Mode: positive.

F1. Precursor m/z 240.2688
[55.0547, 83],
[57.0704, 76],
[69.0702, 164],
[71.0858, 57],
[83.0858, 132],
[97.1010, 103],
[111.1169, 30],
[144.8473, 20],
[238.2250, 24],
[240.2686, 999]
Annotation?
The ion is C16H34N+. RT 8.0 min.
Peak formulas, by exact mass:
  240.2686 C16H34N+ precursor
  111.1169 C8H15+
  97.1010 C7H13+
  83.0858 C6H11+
  71.0858 C5H11+
  69.0702 C5H9+
  57.0704 C4H9+
  55.0547 C4H7+

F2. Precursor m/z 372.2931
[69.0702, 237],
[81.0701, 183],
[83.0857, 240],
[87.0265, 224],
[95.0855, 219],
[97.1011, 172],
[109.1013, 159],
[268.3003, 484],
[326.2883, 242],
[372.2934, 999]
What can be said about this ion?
C21H42NO2S+; most likely C21H41NO2S as [M+H]+. No structure assigned. Likely class: Carboxylic acids and derivatives. RT 8.0 min.
Peak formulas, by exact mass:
  372.2934 C21H42NO2S+ precursor
  326.2883 C20H40NS+
  268.3003 C18H38N+
  109.1013 C8H13+
  97.1011 C7H13+
  95.0855 C7H11+
  87.0265 C4H7S+
  83.0857 C6H11+
  81.0701 C6H9+
  69.0702 C5H9+
Structure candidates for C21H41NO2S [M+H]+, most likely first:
  CCCCCCCCCCCCCCCCCC1NC(C(=O)O)CS1 (in silico), p=20%
  not listed, p=80%

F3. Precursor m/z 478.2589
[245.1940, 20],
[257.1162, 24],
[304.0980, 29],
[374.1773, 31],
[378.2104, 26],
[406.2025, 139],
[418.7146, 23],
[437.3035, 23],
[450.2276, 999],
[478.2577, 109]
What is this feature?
Not annotated. RT 8.1 min.

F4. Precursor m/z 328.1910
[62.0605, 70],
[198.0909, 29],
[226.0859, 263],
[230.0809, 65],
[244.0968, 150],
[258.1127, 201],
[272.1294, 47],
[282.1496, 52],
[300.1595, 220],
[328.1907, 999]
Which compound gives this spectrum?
Ion formula probably C20H26NO3+. RT 8.1 min.
Peak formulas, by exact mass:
  328.1907 C20H26NO3+ precursor
  300.1595 C18H22NO3+
  282.1496 C18H20NO2+
  258.1127 C15H16NO3+
  244.0968 C14H14NO3+
  230.0809 C13H12NO3+
  226.0859 C14H12NO2+
  198.0909 C13H12NO+
  62.0605 C2H8NO+

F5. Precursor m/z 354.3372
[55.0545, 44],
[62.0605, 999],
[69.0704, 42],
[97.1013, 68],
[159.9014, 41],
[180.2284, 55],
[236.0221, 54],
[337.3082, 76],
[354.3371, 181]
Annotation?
NAE 20:1, C22H43NO2, [M+H]+; N-acylethanolamine by its class-specific fragments. Double-bond position and branching are not determined. RT 8.2 min.
Peak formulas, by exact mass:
  354.3371 C22H44NO2+ precursor
  97.1013 C7H13+
  69.0704 C5H9+
  62.0605 C2H8NO+
  55.0545 C4H7+

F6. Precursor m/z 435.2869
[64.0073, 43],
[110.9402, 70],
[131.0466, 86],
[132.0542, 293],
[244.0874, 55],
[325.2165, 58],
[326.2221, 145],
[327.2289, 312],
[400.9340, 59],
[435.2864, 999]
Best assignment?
Not annotated. RT 8.3 min.

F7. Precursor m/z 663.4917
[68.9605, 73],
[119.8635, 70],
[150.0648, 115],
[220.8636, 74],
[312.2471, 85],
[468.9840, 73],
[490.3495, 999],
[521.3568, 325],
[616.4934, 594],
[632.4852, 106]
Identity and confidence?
Unknown. RT 8.7 min.

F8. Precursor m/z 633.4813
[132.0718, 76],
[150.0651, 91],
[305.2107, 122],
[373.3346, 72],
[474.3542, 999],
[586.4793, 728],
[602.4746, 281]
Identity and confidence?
No annotation. RT 8.8 min.

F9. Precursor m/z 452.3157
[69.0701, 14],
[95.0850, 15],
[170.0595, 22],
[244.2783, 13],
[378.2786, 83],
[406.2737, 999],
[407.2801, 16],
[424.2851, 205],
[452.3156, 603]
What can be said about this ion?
The ion is C29H42NO3+. RT 9.0 min.
Peak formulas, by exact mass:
  452.3156 C29H42NO3+ precursor
  424.2851 C27H38NO3+
  406.2737 C27H36NO2+
  378.2786 C26H36NO+

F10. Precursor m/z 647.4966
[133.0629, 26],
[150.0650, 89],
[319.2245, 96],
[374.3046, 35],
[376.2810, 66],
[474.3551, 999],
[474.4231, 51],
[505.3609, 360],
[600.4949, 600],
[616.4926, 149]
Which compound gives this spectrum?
Not annotated. RT 9.0 min.

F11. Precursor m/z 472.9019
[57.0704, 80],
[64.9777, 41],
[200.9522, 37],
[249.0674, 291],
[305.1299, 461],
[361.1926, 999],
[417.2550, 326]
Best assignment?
No annotation. RT 9.1 min.

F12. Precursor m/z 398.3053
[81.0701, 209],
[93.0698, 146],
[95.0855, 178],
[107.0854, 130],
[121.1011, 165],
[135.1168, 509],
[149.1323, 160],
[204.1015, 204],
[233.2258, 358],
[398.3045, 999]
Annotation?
The ion is C26H40NO2+. RT 9.4 min.
Peak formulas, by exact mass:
  398.3045 C26H40NO2+ precursor
  233.2258 C17H29+
  204.1015 C12H14NO2+
  149.1323 C11H17+
  135.1168 C10H15+
  121.1011 C9H13+
  107.0854 C8H11+
  95.0855 C7H11+
  93.0698 C7H9+
  81.0701 C6H9+

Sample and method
Source given for the study: environmental samples
Mass spectrometer: Q Exactive
Method: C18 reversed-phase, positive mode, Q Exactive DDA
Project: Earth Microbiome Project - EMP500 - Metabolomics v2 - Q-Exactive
